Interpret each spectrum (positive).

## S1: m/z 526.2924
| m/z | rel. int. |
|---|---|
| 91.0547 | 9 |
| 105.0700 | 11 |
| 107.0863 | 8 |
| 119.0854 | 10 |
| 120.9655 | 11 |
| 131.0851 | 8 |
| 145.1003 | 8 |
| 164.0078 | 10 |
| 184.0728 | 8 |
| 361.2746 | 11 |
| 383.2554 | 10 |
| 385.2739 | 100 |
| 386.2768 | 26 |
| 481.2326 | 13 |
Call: Composition C27H45NO7P+; not identified further. Likely class: Glycerophospholipids. RT 409 s.
Assigned peaks: 91.0547 C7H7+; 105.0700 C8H9+; 107.0863 C8H11+; 119.0854 C9H11+; 131.0851 C10H11+; 145.1003 C11H13+; 383.2554 C18H40O6P+; 385.2739 C25H37O3+; 481.2326 C25H38O7P+

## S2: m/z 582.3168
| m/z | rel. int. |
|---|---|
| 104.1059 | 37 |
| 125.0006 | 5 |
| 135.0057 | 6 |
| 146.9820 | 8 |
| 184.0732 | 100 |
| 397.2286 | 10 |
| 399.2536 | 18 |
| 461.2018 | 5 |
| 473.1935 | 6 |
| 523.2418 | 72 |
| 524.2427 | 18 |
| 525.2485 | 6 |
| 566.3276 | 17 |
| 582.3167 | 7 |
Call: Composition C28H50NNaO8P+; not identified further. Likely class: Glycerophospholipids. RT 358 s.
Assigned peaks: 104.1059 C5H14NO+; 125.0006 C2H6O4P+; 135.0057 C5H4NaO3+; 146.9820 C2H5NaO4P+; 399.2536 C25H35O4+; 523.2418 C25H41NaO8P+; 582.3167 C28H50NNaO8P+ precursor

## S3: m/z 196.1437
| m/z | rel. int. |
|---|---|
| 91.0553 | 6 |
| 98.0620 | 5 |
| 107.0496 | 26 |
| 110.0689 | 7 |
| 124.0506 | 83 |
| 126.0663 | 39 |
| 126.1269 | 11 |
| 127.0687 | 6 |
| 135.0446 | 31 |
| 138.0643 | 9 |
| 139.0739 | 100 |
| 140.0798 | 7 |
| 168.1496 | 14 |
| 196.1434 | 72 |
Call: Ion C10H18N3O+, likely [M+H]+ of C10H17N3O; structure open. RT 256 s.
Assigned peaks: 107.0496 C7H7O+; 124.0506 C5H6N3O+; 126.0663 C5H8N3O+; 126.1269 C8H16N+; 139.0739 C6H9N3O+•; 168.1496 C9H18N3+; 196.1434 C10H18N3O+ precursor
Possible structures for C10H17N3O [M+H]+ (probability): CCCCCC=C1C(=O)NC(=N)N1C (in silico): 0.15; 4-[[methyl(pentyl)amino]methylidene]-1H-imidazol-5-one, CCCCCN(C)C=C1N=CNC1=O: 0.06; 2-amino-4-methyl-5-(3-methylbutyl)-1H-pyrimidin-6-one, Cc1nc(N)[nH]c(=O)c1CCC(C)C: 0.04; other: 0.75

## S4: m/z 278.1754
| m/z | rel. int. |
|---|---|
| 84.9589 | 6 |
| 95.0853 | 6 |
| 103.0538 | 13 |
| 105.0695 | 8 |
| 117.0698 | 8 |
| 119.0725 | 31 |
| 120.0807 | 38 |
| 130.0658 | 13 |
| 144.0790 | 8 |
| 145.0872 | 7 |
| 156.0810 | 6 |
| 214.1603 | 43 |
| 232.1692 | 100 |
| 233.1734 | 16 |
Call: Ion C16H24NO3+, likely [M+H]+ of C16H23NO3; structure open. Likely class: Carboxylic acids and derivatives. RT 272 s.
Assigned peaks: 95.0853 C7H11+; 103.0538 C8H7+; 105.0695 C8H9+; 117.0698 C9H9+; 119.0725 C8H9N+•; 120.0807 C8H10N+; 130.0658 C9H8N+; 232.1692 C15H22NO+
Possible structures for C16H23NO3 [M+H]+ (probability): CCCCCC(=O)CNC(Cc1ccccc1)C(=O)O (in silico): 0.18; other: 0.82

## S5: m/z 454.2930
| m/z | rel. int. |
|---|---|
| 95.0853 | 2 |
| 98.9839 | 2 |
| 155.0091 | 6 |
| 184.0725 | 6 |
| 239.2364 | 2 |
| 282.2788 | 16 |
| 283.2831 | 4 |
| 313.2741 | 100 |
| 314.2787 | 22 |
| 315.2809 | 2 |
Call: Composition C21H45NO7P+; not identified further. Likely class: Glycerophospholipids. RT 423 s.
Assigned peaks: 282.2788 C18H36NO+; 313.2741 C19H37O3+

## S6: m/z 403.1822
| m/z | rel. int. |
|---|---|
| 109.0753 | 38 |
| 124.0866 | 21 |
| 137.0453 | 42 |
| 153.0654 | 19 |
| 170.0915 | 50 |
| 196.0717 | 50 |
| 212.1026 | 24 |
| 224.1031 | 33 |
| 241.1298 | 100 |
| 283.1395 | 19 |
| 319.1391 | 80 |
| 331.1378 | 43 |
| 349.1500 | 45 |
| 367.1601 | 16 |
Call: Ion C16H27N4O8+, likely [M+H]+ of C16H26N4O8; structure open. RT 21 s.
Assigned peaks: 109.0753 C6H9N2+; 124.0866 C6H10N3+; 137.0453 C5H5N4O+; 153.0654 C7H9N2O2+; 170.0915 C7H12N3O2+; 196.0717 C8H10N3O3+; 212.1026 C9H14N3O3+; 224.1031 C10H14N3O3+; 241.1298 C10H17N4O3+; 283.1395 C12H19N4O4+; 349.1500 C16H21N4O5+; 367.1601 C16H23N4O6+
Possible structures for C16H26N4O8 [M+H]+ (probability): Cn1cncc1CC(NC(=O)CCNCC(=O)C(O)C(O)C(O)CO)C(=O)O (in silico): 0.23; other: 0.77

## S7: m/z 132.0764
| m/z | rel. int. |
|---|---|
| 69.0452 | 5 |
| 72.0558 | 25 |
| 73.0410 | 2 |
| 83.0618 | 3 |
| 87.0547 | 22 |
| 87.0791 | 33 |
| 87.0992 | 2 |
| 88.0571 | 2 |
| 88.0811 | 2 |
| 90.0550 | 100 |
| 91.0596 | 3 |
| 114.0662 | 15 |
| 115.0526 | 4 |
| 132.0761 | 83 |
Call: C4H9N3O2, seen as [M+H]+. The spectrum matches Creatine, CN(CC(=O)O)C(=N)N (MSI level 2). Class: Organic acids and derivatives > Carboxylic acids and derivatives. RT 17 s.
Assigned peaks: 69.0452 C3H5N2+; 87.0547 C3H7N2O+; 90.0550 C3H8NO2+; 114.0662 C4H8N3O+; 132.0761 C4H10N3O2+ precursor

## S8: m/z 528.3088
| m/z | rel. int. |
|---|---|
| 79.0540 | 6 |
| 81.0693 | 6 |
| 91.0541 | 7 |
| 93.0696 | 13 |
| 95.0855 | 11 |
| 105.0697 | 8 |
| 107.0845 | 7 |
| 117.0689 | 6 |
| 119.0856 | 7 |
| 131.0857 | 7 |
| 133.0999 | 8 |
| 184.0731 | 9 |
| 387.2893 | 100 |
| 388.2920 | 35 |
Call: Composition C27H47NO7P+; not identified further. Likely class: Glycerophospholipids. RT 418 s.
Assigned peaks: 79.0540 C6H7+; 81.0693 C6H9+; 91.0541 C7H7+; 93.0696 C7H9+; 95.0855 C7H11+; 105.0697 C8H9+; 107.0845 C8H11+; 117.0689 C9H9+; 119.0856 C9H11+; 131.0857 C10H11+; 387.2893 C25H39O3+

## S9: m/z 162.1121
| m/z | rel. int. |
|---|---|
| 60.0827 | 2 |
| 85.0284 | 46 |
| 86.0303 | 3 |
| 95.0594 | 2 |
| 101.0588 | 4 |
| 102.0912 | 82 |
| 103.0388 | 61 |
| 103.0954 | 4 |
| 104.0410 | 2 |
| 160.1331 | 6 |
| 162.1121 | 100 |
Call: Composition C7H16NO3+; not identified further. RT 16 s.
Assigned peaks: 85.0284 C4H5O2+; 101.0588 C5H9O2+; 102.0912 C5H12NO+; 103.0388 C4H7O3+; 162.1121 C7H16NO3+ precursor

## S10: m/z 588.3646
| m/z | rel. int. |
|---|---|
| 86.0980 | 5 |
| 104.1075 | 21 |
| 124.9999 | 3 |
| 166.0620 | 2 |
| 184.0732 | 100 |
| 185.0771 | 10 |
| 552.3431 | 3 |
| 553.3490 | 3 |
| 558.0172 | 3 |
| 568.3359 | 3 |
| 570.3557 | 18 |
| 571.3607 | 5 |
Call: [M+H]+ of PC 22:3, C30H54NO8P. RT 380 s.
Assigned peaks: 104.1075 C5H14NO+; 570.3557 C30H53NO7P+

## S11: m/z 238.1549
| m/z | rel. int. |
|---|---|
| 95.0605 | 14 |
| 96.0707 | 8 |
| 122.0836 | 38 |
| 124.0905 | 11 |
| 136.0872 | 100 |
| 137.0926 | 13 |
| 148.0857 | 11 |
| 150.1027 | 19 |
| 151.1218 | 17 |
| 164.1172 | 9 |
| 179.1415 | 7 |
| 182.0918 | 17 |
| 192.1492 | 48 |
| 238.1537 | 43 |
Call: Composition C12H20N3O2+; not identified further. RT 242 s.
Assigned peaks: 95.0605 C5H7N2+; 122.0836 C7H10N2+•; 136.0872 C7H10N3+; 148.0857 C8H10N3+; 150.1027 C8H12N3+; 151.1218 C9H15N2+; 164.1172 C9H14N3+; 182.0918 C8H12N3O2+; 192.1492 C11H18N3+; 238.1537 C12H20N3O2+ precursor
Possible structures for C12H19N3O2 [M+H]+ (probability): CC(C)(C)c1nc2n(c1CC(=O)O)CCCN2: 0.25; other: 0.75

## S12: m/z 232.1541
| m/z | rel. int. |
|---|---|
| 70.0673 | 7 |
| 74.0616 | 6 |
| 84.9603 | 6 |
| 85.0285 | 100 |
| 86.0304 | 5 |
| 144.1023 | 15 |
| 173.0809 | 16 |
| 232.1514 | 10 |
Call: Fragments are those of a acylcarnitine. Mass fits CAR 4:0, C11H21NO4, as [M+H]+. RT 53 s.
Assigned peaks: 85.0285 C4H5O2+; 144.1023 C7H14NO2+; 173.0809 C8H13O4+; 232.1514 C11H22NO4+ precursor

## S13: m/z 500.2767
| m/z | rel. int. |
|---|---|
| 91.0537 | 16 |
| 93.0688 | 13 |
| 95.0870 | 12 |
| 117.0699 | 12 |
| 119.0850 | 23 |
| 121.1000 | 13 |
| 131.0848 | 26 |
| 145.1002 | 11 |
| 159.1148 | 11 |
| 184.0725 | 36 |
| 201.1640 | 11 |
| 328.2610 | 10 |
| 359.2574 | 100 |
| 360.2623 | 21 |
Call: Composition C25H43NO7P+; not identified further. Likely class: Glycerophospholipids. RT 390 s.
Assigned peaks: 91.0537 C7H7+; 93.0688 C7H9+; 117.0699 C9H9+; 119.0850 C9H11+; 121.1000 C9H13+; 131.0848 C10H11+; 145.1002 C11H13+; 201.1640 C15H21+; 359.2574 C23H35O3+

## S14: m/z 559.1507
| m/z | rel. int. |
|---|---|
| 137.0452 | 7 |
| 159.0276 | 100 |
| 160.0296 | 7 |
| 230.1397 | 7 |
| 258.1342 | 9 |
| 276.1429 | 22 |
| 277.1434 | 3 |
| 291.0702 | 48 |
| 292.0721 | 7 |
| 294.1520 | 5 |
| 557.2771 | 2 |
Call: Composition C20H24N8NaO10+; not identified further. Likely class: Purine nucleosides. RT 29 s.
Assigned peaks: 230.1397 C12H16N5+
Possible structures for C10H12N4O5 [2M+Na]+ (probability): Inosine, O=c1nc[nH]c2c1ncn2C1OC(CO)C(O)C1O: 0.30; other: 0.70

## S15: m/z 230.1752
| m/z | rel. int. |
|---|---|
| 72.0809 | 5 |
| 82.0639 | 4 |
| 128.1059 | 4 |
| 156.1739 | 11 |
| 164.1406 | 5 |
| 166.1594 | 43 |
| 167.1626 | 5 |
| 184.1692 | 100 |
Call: Ion C12H24NO3+, likely [M+H]+ of C12H23NO3; structure open. Likely class: Carboxylic acids and derivatives. RT 223 s.
Assigned peaks: 72.0809 C4H10N+; 128.1059 C7H14NO+; 156.1739 C10H22N+; 166.1594 C11H20N+; 184.1692 C11H22NO+

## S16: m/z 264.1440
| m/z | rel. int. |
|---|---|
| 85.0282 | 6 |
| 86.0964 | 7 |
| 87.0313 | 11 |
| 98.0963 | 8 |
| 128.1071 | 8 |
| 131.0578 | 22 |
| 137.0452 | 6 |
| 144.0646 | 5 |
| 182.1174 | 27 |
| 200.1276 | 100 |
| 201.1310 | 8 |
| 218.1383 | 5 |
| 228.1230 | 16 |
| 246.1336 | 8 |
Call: Ion C11H22NO6+, likely [M+H]+ of C11H21NO6; structure open. Likely class: Carboxylic acids and derivatives. RT 29 s.
Assigned peaks: 85.0282 C4H5O2+; 86.0964 C5H12N+; 98.0963 C6H12N+; 128.1071 C7H14NO+; 137.0452 C4H9O5+; 144.0646 C6H10NO3+; 182.1174 C10H16NO2+; 200.1276 C10H18NO3+; 218.1383 C10H20NO4+; 228.1230 C11H18NO4+; 246.1336 C11H20NO5+
Possible structures for C11H21NO6 [M+H]+ (probability): CC(C)CC(NCC(=O)C(O)C(O)CO)C(=O)O: 0.19; CC(C)CC(NCC1(O)OCC(O)C1O)C(=O)O (in silico): 0.16; other: 0.65

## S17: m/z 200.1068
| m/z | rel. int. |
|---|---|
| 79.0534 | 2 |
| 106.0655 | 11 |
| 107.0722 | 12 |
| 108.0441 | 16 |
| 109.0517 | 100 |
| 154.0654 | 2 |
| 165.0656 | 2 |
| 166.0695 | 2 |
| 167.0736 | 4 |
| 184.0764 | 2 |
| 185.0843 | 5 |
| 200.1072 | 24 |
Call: Ion C13H14NO+, likely [M+H]+ of C13H13NO; structure open. Likely class: Benzene and substituted derivatives. RT 346 s.
Assigned peaks: 106.0655 C7H8N+; 107.0722 C7H9N+•; 108.0441 C6H6NO+; 109.0517 C6H7NO+•; 200.1072 C13H14NO+ precursor

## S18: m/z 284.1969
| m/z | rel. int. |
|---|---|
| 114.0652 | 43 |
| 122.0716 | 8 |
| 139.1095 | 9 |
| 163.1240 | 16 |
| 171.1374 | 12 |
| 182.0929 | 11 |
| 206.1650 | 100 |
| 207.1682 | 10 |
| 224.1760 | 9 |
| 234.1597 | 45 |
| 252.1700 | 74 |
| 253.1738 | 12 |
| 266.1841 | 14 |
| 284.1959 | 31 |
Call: Ion C14H26N3O3+, likely [M+H]+ of C14H25N3O3; structure open. RT 249 s.
Assigned peaks: 114.0652 C4H8N3O+; 122.0716 C6H8N3+; 171.1374 C10H19O2+; 182.0929 C8H12N3O2+; 206.1650 C12H20N3+; 224.1760 C12H22N3O+; 234.1597 C13H20N3O+; 252.1700 C13H22N3O2+; 284.1959 C14H26N3O3+ precursor

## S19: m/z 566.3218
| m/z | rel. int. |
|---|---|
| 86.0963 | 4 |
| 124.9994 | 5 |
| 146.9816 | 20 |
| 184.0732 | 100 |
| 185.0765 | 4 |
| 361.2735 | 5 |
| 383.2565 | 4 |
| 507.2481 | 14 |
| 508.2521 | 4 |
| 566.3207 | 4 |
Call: Composition C28H50NNaO7P+; not identified further. Likely class: Glycerophospholipids. RT 410 s.
Assigned peaks: 86.0963 C5H12N+; 146.9816 C2H5NaO4P+; 361.2735 C23H37O3+; 507.2481 C25H41NaO7P+; 566.3207 C28H50NNaO7P+ precursor

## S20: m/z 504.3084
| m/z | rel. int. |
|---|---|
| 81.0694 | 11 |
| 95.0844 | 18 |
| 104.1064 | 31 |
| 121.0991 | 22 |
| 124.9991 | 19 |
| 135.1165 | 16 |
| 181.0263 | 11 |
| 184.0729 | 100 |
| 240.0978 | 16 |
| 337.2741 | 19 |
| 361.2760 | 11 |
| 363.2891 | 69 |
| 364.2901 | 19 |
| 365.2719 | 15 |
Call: Composition C25H47NO7P+; not identified further. Likely class: Glycerophospholipids. RT 423 s.
Assigned peaks: 81.0694 C6H9+; 104.1064 C5H14NO+; 124.9991 C2H6O4P+; 135.1165 C10H15+; 181.0263 C5H10O5P+; 337.2741 C21H37O3+; 363.2891 C23H39O3+

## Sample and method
Source given for the study: food metagenome
Instrument: maXis
Preparation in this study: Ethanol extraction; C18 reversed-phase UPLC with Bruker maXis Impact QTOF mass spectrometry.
Study design: Untargeted metabolomics of food samples from a human diet study, extracted with ethanol and analysed by LC-MS on a QTOF instrument.
Material: food
Method: C18 RP-UPLC, Bruker maXis Impact QTOF
Extract: ethanol
Study: ONR - Human Diet - QTOF
